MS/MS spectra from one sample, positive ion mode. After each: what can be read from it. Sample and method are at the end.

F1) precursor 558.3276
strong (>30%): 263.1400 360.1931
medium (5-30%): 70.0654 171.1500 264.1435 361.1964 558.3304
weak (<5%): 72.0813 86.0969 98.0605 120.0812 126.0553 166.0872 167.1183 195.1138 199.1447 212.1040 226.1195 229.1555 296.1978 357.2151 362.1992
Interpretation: Likely formula C29H43N5O6 ([M+H]+, ion C29H44N5O6+). Retention 4.8 min.
Peak formulas, by exact mass: 70.0654 C4H8N+; 126.0553 C6H8NO2+; 171.1500 C9H19N2O+; 263.1400 C14H19N2O3+; 360.1931 C19H26N3O4+; 558.3304 C29H44N5O6+ (precursor)
Candidates for C29H43N5O6 [M+H]+, with the chance of each: CC(C)C(N)C(=O)NC(C(=O)N1CCCC1C(=O)N1CCCC1C(=O)NC(Cc1ccccc1)C(=O)O)C(C)C, p=0.59; something else, p=0.41

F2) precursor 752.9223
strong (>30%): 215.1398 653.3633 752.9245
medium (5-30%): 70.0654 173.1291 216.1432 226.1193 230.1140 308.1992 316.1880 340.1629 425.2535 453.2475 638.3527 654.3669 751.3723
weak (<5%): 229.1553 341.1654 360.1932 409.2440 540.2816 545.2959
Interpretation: No annotation. Retention 5.7 min.

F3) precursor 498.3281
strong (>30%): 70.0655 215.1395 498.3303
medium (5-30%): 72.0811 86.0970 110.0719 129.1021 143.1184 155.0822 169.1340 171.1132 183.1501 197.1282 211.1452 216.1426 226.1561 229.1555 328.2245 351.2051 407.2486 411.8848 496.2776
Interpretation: Likely formula C24H43N5O6 ([M+H]+, ion C24H44N5O6+). Retention 4.7 min.
Peak formulas, by exact mass: 70.0655 C4H8N+; 72.0811 C4H10N+; 86.0970 C5H12N+; 110.0719 C5H8N3+; 129.1021 C6H13N2O+; 143.1184 C7H15N2O+; 155.0822 C7H11N2O2+; 169.1340 C9H17N2O+; 171.1132 C8H15N2O2+; 197.1282 C10H17N2O2+; 211.1452 C11H19N2O2+; 215.1395 C10H19N2O3+; 226.1561 C11H20N3O2+; 229.1555 C11H21N2O3+; 328.2245 C16H30N3O4+; 498.3303 C24H44N5O6+ (precursor)

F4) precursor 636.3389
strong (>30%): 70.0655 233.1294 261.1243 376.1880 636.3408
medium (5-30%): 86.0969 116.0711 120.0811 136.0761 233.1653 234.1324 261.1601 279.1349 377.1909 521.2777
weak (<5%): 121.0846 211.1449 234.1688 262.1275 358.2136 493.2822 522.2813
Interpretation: Likely formula C34H45N5O7 ([M+H]+, ion C34H46N5O7+). Retention 5.4 min.
Peak formulas, by exact mass: 70.0655 C4H8N+; 86.0969 C5H12N+; 116.0711 C5H10NO2+; 136.0761 C8H10NO+; 233.1294 C13H17N2O2+; 233.1653 C14H21N2O+; 261.1243 C14H17N2O3+; 261.1601 C15H21N2O2+; 279.1349 C14H19N2O4+; 358.2136 C20H28N3O3+; 376.1880 C19H26N3O5+; 521.2777 C29H37N4O5+; 636.3408 C34H46N5O7+ (precursor)
Candidates for C34H45N5O7 [M+H]+, with the chance of each: CCC(C)C(NC(=O)C(N)Cc1ccccc1)C(=O)N1CCCC1C(=O)NC(Cc1ccc(O)cc1)C(=O)N1CCCC1C(=O)O (in silico), p=0.07; CC(C)CC(NC(=O)C(N)Cc1ccccc1)C(=O)N1CCCC1C(=O)NC(Cc1ccc(O)cc1)C(=O)N1CCCC1C(=O)O (in silico), p=0.03; something else, p=0.90

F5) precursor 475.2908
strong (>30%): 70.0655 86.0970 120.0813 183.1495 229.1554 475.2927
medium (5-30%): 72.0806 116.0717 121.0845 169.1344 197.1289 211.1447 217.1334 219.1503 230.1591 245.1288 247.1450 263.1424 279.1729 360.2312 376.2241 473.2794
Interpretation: Likely formula C25H38N4O5 ([M+H]+, ion C25H39N4O5+). Class: Polypeptides. Retention 5.2 min.
Peak formulas, by exact mass: 70.0655 C4H8N+; 72.0806 C4H10N+; 86.0970 C5H12N+; 116.0717 C5H10NO2+; 169.1344 C9H17N2O+; 197.1289 C10H17N2O2+; 211.1447 C11H19N2O2+; 217.1334 C13H17N2O+; 219.1503 C13H19N2O+; 229.1554 C11H21N2O3+; 245.1288 C14H17N2O2+; 247.1450 C14H19N2O2+; 376.2241 C20H30N3O4+; 475.2927 C25H39N4O5+ (precursor)
Candidates for C25H38N4O5 [M+H]+, with the chance of each: CCC(C)C(NC(=O)C1CCCN1C(=O)C(Cc1ccccc1)NC(=O)C(N)C(C)C)C(=O)O (in silico), p=0.13; CC(C)CC(NC(=O)C1CCCN1C(=O)C(Cc1ccccc1)NC(=O)C(N)C(C)C)C(=O)O (in silico), p=0.05; something else, p=0.82

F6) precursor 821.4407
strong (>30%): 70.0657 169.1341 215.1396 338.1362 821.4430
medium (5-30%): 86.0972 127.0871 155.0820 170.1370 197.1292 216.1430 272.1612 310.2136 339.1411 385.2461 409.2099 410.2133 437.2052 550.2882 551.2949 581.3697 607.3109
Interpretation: Likely formula C38H60N8O12 ([M+H]+, ion C38H61N8O12+). Class: Polypeptides. Retention 5.9 min.
Peak formulas, by exact mass: 70.0657 C4H8N+; 86.0972 C5H12N+; 127.0871 C6H11N2O+; 155.0820 C7H11N2O2+; 169.1341 C9H17N2O+; 197.1292 C10H17N2O2+; 215.1396 C10H19N2O3+; 310.2136 C16H28N3O3+; 821.4430 C38H61N8O12+ (precursor)
Candidates for C38H60N8O12 [M+H]+, with the chance of each: CC(C)CC(NC(=O)C(NC(=O)C1CCCN1C(=O)C(CCC(=O)O)NC(=O)C1CCC(=O)N1)C(C)C)C(=O)NCC(=O)N1CCCC1C(=O)NC(C(=O)O)C(C)C (in silico), p=0.19; something else, p=0.81

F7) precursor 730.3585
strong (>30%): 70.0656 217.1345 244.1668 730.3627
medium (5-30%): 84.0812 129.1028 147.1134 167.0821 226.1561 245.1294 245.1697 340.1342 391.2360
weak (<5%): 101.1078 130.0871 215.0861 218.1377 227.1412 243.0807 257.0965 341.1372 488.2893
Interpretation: Likely formula C35H51N7O8S ([M+H]+, ion C35H52N7O8S+). Retention 4.9 min.
Peak formulas, by exact mass: 70.0656 C4H8N+; 84.0812 C5H10N+; 129.1028 C6H13N2O+; 130.0871 C6H12NO2+; 147.1134 C6H15N2O2+; 167.0821 C8H11N2O2+; 217.1345 C13H17N2O+; 226.1561 C11H20N3O2+; 244.1668 C11H22N3O3+; 245.1294 C14H17N2O2+; 730.3627 C35H52N7O8S+ (precursor)

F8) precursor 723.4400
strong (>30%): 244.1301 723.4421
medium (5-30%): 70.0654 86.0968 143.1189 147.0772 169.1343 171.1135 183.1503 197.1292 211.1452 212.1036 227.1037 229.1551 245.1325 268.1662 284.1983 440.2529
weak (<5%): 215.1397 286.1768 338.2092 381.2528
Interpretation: Likely formula C34H58N8O9 ([M+H]+, ion C34H59N8O9+). Retention 4.7 min.
Peak formulas, by exact mass: 70.0654 C4H8N+; 86.0968 C5H12N+; 143.1189 C7H15N2O+; 147.0772 C5H11N2O3+; 169.1343 C9H17N2O+; 171.1135 C8H15N2O2+; 197.1292 C10H17N2O2+; 211.1452 C11H19N2O2+; 212.1036 C9H14N3O3+; 229.1551 C11H21N2O3+; 268.1662 C13H22N3O3+; 284.1983 C14H26N3O3+; 723.4421 C34H59N8O9+ (precursor)

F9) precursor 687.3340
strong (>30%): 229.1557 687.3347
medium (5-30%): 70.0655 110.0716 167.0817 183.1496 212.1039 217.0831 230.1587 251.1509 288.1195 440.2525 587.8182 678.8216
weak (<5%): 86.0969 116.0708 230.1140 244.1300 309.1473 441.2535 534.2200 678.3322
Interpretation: No confident match or formula. Retention 5.9 min.

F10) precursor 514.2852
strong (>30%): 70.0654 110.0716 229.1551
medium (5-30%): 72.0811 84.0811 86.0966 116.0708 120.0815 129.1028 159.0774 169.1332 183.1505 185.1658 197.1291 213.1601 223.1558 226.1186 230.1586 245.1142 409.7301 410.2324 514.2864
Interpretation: Likely formula C23H39N5O8 ([M+H]+, ion C23H40N5O8+). Retention 4.3 min.
Peak formulas, by exact mass: 70.0654 C4H8N+; 72.0811 C4H10N+; 84.0811 C5H10N+; 86.0966 C5H12N+; 110.0716 C5H8N3+; 116.0708 C5H10NO2+; 129.1028 C6H13N2O+; 159.0774 C6H11N2O3+; 169.1332 C9H17N2O+; 185.1658 C10H21N2O+; 197.1291 C10H17N2O2+; 213.1601 C11H21N2O2+; 223.1558 C11H19N4O+; 226.1186 C10H16N3O3+; 229.1551 C11H21N2O3+; 245.1142 C10H17N2O5+; 514.2864 C23H40N5O8+ (precursor)

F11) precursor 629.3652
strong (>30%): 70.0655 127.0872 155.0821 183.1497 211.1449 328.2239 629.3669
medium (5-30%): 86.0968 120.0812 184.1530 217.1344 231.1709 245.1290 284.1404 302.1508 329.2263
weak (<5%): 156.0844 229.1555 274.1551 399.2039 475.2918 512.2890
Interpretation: Likely formula C32H48N6O7 ([M+H]+, ion C32H49N6O7+). Class: Polypeptides. Retention 5.8 min.
Peak formulas, by exact mass: 70.0655 C4H8N+; 86.0968 C5H12N+; 127.0872 C6H11N2O+; 155.0821 C7H11N2O2+; 211.1449 C11H19N2O2+; 217.1344 C13H17N2O+; 229.1555 C11H21N2O3+; 231.1709 C11H23N2O3+; 245.1290 C14H17N2O2+; 284.1404 C16H18N3O2+; 302.1508 C16H20N3O3+; 328.2239 C16H30N3O4+; 512.2890 C27H38N5O5+; 629.3669 C32H49N6O7+ (precursor)
Candidates for C32H48N6O7 [M+H]+, with the chance of each: CCC(C)C(NC(=O)C1CCCN1C(=O)C(Cc1ccccc1)NC(=O)C1CCCN1C(=O)CN)C(=O)NC(C(=O)O)C(C)C, p=0.44; CC(C)CC(NC(=O)C1CCCN1C(=O)C(Cc1ccccc1)NC(=O)C1CCCN1C(=O)CN)C(=O)NC(C(=O)O)C(C)C (in silico), p=0.07; something else, p=0.49

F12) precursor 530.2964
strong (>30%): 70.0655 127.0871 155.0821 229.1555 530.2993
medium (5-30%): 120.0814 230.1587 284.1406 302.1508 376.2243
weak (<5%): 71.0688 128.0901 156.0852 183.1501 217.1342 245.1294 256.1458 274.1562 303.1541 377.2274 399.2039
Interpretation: Likely formula C27H39N5O6 ([M+H]+, ion C27H40N5O6+). Retention 5.5 min.
Peak formulas, by exact mass: 70.0655 C4H8N+; 127.0871 C6H11N2O+; 155.0821 C7H11N2O2+; 229.1555 C11H21N2O3+; 284.1406 C16H18N3O2+; 302.1508 C16H20N3O3+; 376.2243 C20H30N3O4+; 530.2993 C27H40N5O6+ (precursor)
Candidates for C27H39N5O6 [M+H]+, with the chance of each: CCC(C)C(NC(=O)C1CCCN1C(=O)C(Cc1ccccc1)NC(=O)C1CCCN1C(=O)CN)C(=O)O, p=0.49; CC(C)CC(NC(=O)C1CCCN1C(=O)C(Cc1ccccc1)NC(=O)C1CCCN1C(=O)CN)C(=O)O, p=0.21; something else, p=0.30

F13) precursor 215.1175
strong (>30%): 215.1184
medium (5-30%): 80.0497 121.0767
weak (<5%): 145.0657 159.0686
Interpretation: Likely formula C13H14N2O ([M+H]+, ion C13H15N2O+). Retention 5.5 min.
Peak formulas, by exact mass: 80.0497 C5H6N+; 121.0767 C7H9N2+; 145.0657 C10H9O+; 159.0686 C10H9NO+•; 215.1184 C13H15N2O+ (precursor)

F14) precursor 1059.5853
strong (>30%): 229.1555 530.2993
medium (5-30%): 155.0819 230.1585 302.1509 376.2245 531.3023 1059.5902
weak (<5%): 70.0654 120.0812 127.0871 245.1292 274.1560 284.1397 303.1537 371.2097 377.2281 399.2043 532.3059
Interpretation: Ion formula C54H79N10O12+; adduct and structure open. Class: Polypeptides. Retention 5.3 min.
Peak formulas, by exact mass: 155.0819 C7H11N2O2+; 229.1555 C11H21N2O3+; 302.1509 C16H20N3O3+; 1059.5902 C54H79N10O12+ (precursor)

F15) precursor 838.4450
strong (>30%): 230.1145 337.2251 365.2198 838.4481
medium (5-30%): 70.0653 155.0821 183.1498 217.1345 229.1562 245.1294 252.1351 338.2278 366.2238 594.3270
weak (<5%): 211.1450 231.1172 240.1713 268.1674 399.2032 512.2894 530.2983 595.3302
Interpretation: Likely formula C41H59N9O10 ([M+H]+, ion C41H60N9O10+). Retention 5.1 min.
Peak formulas, by exact mass: 70.0653 C4H8N+; 155.0821 C7H11N2O2+; 211.1450 C11H19N2O2+; 217.1345 C13H17N2O+; 229.1562 C11H21N2O3+; 240.1713 C12H22N3O2+; 245.1294 C14H17N2O2+; 252.1351 C12H18N3O3+; 337.2251 C17H29N4O3+; 838.4481 C41H60N9O10+ (precursor)
Candidates for C41H59N9O10 [M+H]+, with the chance of each: CCC(C)C(NC(=O)C1CCCN1C(=O)CNC(=O)C1CCCN1C(=O)C(Cc1ccccc1)NC(=O)C1CCCN1)C(=O)N1CCCC1C(=O)NC(CC(N)=O)C(=O)O, p=0.43; CC(C)CC(NC(=O)C1CCCN1C(=O)CNC(=O)C1CCCN1C(=O)C(Cc1ccccc1)NC(=O)C1CCCN1)C(=O)N1CCCC1C(=O)NC(CC(N)=O)C(=O)O (in silico), p=0.03; something else, p=0.54

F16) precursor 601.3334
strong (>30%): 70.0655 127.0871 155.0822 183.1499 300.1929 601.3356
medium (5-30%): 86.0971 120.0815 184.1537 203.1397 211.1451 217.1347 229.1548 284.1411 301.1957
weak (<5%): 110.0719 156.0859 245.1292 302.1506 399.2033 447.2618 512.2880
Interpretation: Likely formula C30H44N6O7 ([M+H]+, ion C30H45N6O7+). Retention 5.1 min.
Peak formulas, by exact mass: 70.0655 C4H8N+; 86.0971 C5H12N+; 127.0871 C6H11N2O+; 155.0822 C7H11N2O2+; 203.1397 C9H19N2O3+; 211.1451 C11H19N2O2+; 217.1347 C13H17N2O+; 229.1548 C11H21N2O3+; 245.1292 C14H17N2O2+; 284.1411 C16H18N3O2+; 300.1929 C14H26N3O4+; 302.1506 C16H20N3O3+; 447.2618 C23H35N4O5+; 512.2880 C27H38N5O5+; 601.3356 C30H45N6O7+ (precursor)
Candidates for C30H44N6O7 [M+H]+, with the chance of each: CC(C)CC(NC(=O)C1CCCN1C(=O)C(Cc1ccccc1)NC(=O)C1CCCN1C(=O)CN)C(=O)NC(C)C(=O)O (in silico), p=0.08; CCC(C)C(NC(=O)C1CCCN1C(=O)C(Cc1ccccc1)NC(=O)C1CCCN1C(=O)CN)C(=O)NC(C)C(=O)O (in silico), p=0.04; something else, p=0.88

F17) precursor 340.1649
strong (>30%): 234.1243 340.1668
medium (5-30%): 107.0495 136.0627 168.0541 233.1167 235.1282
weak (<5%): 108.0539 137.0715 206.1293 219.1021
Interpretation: Ion formula C19H22N3O3+; adduct and structure open. Retention 6.0 min.
Peak formulas, by exact mass: 107.0495 C7H7O+; 168.0541 C7H8N2O3+•; 219.1021 C13H15O3+; 234.1243 C12H16N3O2+; 340.1668 C19H22N3O3+ (precursor)

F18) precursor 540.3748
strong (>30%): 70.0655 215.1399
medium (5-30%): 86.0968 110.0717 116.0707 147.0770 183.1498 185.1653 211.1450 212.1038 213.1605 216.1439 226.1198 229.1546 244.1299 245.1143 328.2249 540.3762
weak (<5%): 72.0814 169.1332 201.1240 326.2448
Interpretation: Likely formula C27H49N5O6 ([M+H]+, ion C27H50N5O6+). Retention 5.7 min.
Peak formulas, by exact mass: 70.0655 C4H8N+; 72.0814 C4H10N+; 86.0968 C5H12N+; 110.0717 C5H8N3+; 116.0707 C5H10NO2+; 147.0770 C5H11N2O3+; 169.1332 C9H17N2O+; 185.1653 C10H21N2O+; 201.1240 C9H17N2O3+; 211.1450 C11H19N2O2+; 212.1038 C9H14N3O3+; 213.1605 C11H21N2O2+; 215.1399 C10H19N2O3+; 226.1198 C10H16N3O3+; 229.1546 C11H21N2O3+; 244.1299 C10H18N3O4+; 245.1143 C10H17N2O5+; 326.2448 C17H32N3O3+; 328.2249 C16H30N3O4+; 540.3762 C27H50N5O6+ (precursor)

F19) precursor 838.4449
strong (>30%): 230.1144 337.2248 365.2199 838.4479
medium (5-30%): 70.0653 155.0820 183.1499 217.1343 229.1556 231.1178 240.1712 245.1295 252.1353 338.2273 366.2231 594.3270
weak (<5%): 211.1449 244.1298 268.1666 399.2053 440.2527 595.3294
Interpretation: Likely formula C41H59N9O10 ([M+H]+, ion C41H60N9O10+). Retention 4.7 min.
Peak formulas, by exact mass: 70.0653 C4H8N+; 155.0820 C7H11N2O2+; 211.1449 C11H19N2O2+; 217.1343 C13H17N2O+; 229.1556 C11H21N2O3+; 240.1712 C12H22N3O2+; 245.1295 C14H17N2O2+; 252.1353 C12H18N3O3+; 268.1666 C13H22N3O3+; 838.4479 C41H60N9O10+ (precursor)
Candidates for C41H59N9O10 [M+H]+, with the chance of each: CCC(C)C(NC(=O)C1CCCN1C(=O)CNC(=O)C1CCCN1C(=O)C(Cc1ccccc1)NC(=O)C1CCCN1)C(=O)N1CCCC1C(=O)NC(CC(N)=O)C(=O)O, p=0.43; CC(C)CC(NC(=O)C1CCCN1C(=O)CNC(=O)C1CCCN1C(=O)C(Cc1ccccc1)NC(=O)C1CCCN1)C(=O)N1CCCC1C(=O)NC(CC(N)=O)C(=O)O (in silico), p=0.03; something else, p=0.54

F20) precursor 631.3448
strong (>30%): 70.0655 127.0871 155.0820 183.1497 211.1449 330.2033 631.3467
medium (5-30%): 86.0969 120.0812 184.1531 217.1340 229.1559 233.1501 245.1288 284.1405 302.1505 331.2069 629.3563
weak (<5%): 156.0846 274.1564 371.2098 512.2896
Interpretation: Likely formula C31H46N6O8 ([M+H]+, ion C31H47N6O8+). Retention 5.0 min.
Peak formulas, by exact mass: 70.0655 C4H8N+; 86.0969 C5H12N+; 127.0871 C6H11N2O+; 155.0820 C7H11N2O2+; 211.1449 C11H19N2O2+; 217.1340 C13H17N2O+; 229.1559 C11H21N2O3+; 245.1288 C14H17N2O2+; 274.1564 C15H20N3O2+; 284.1405 C16H18N3O2+; 302.1505 C16H20N3O3+; 330.2033 C15H28N3O5+; 371.2098 C20H27N4O3+; 512.2896 C27H38N5O5+; 631.3467 C31H47N6O8+ (precursor)

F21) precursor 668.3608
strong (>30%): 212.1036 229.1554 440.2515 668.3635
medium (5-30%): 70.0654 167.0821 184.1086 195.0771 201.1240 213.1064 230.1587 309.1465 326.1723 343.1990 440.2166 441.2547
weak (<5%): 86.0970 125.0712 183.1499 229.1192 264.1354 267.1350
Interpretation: Likely formula C30H49N7O10 ([M+H]+, ion C30H50N7O10+). Class: Peptidomimetics. Retention 4.8 min.
Peak formulas, by exact mass: 70.0654 C4H8N+; 167.0821 C8H11N2O2+; 184.1086 C8H14N3O2+; 195.0771 C9H11N2O3+; 201.1240 C9H17N2O3+; 212.1036 C9H14N3O3+; 229.1554 C11H21N2O3+; 264.1354 C13H18N3O3+; 668.3635 C30H50N7O10+ (precursor)

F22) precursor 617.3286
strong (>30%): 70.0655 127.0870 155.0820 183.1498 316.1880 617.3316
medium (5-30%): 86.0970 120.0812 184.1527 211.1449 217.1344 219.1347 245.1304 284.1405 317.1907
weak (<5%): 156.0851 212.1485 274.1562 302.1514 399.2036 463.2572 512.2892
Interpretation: Likely formula C30H44N6O8 ([M+H]+, ion C30H45N6O8+). Retention 4.9 min.
Peak formulas, by exact mass: 70.0655 C4H8N+; 86.0970 C5H12N+; 127.0870 C6H11N2O+; 155.0820 C7H11N2O2+; 211.1449 C11H19N2O2+; 217.1344 C13H17N2O+; 245.1304 C14H17N2O2+; 274.1562 C15H20N3O2+; 284.1405 C16H18N3O2+; 302.1514 C16H20N3O3+; 316.1880 C14H26N3O5+; 512.2892 C27H38N5O5+; 617.3316 C30H45N6O8+ (precursor)
Candidates for C30H44N6O8 [M+H]+, with the chance of each: CC(C)CC(NC(=O)C1CCCN1C(=O)C(Cc1ccccc1)NC(=O)C1CCCN1C(=O)CN)C(=O)NC(CO)C(=O)O (in silico), p=0.08; CCC(C)C(NC(=O)C1CCCN1C(=O)C(Cc1ccccc1)NC(=O)C1CCCN1C(=O)CN)C(=O)NC(CO)C(=O)O (in silico), p=0.08; something else, p=0.84

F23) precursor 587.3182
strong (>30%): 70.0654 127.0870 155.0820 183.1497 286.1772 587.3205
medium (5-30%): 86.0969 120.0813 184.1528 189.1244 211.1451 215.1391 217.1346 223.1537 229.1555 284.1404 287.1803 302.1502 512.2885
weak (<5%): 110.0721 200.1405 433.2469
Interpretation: Likely formula C29H42N6O7 ([M+H]+, ion C29H43N6O7+). Retention 5.0 min.
Peak formulas, by exact mass: 70.0654 C4H8N+; 86.0969 C5H12N+; 110.0721 C5H8N3+; 127.0870 C6H11N2O+; 155.0820 C7H11N2O2+; 189.1244 C8H17N2O3+; 200.1405 C9H18N3O2+; 211.1451 C11H19N2O2+; 215.1391 C10H19N2O3+; 217.1346 C13H17N2O+; 223.1537 C10H23O5+; 229.1555 C11H21N2O3+; 284.1404 C16H18N3O2+; 286.1772 C13H24N3O4+; 302.1502 C16H20N3O3+; 512.2885 C27H38N5O5+; 587.3205 C29H43N6O7+ (precursor)
Candidates for C29H42N6O7 [M+H]+, with the chance of each: CC(C)CC(NC(=O)C1CCCN1C(=O)C(Cc1ccccc1)NC(=O)C1CCCN1C(=O)CN)C(=O)NCC(=O)O (in silico), p=0.18; something else, p=0.82

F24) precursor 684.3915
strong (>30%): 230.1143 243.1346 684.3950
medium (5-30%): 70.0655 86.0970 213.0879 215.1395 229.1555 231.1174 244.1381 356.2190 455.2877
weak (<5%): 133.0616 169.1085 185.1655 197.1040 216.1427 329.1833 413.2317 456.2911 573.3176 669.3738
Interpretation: Likely formula C31H53N7O10 ([M+H]+, ion C31H54N7O10+). Retention 4.5 min.
Peak formulas, by exact mass: 70.0655 C4H8N+; 86.0970 C5H12N+; 133.0616 C4H9N2O3+; 215.1395 C10H19N2O3+; 229.1555 C11H21N2O3+; 684.3950 C31H54N7O10+ (precursor)

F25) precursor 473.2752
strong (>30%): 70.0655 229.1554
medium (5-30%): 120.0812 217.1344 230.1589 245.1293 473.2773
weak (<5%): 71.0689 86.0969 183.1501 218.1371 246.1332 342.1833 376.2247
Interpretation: Ion formula C25H37N4O5+; adduct and structure open. Retention 5.0 min.
Peak formulas, by exact mass: 70.0655 C4H8N+; 217.1344 C13H17N2O+; 229.1554 C11H21N2O3+; 245.1293 C14H17N2O2+; 473.2773 C25H37N4O5+ (precursor)

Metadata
Mass spectrometer: impact II
Study design: Reference dataset of bacterial culture extracts contributed to the microbeMASST library. It includes Burkholderia thailandensis isolates grown in culture and Vibrio coralliilyticus and Pseudoalteromonas strains isolated from coral. Culture medium blanks are included.
Sample: material: LB culture medium; run type: medium control; medium: LB
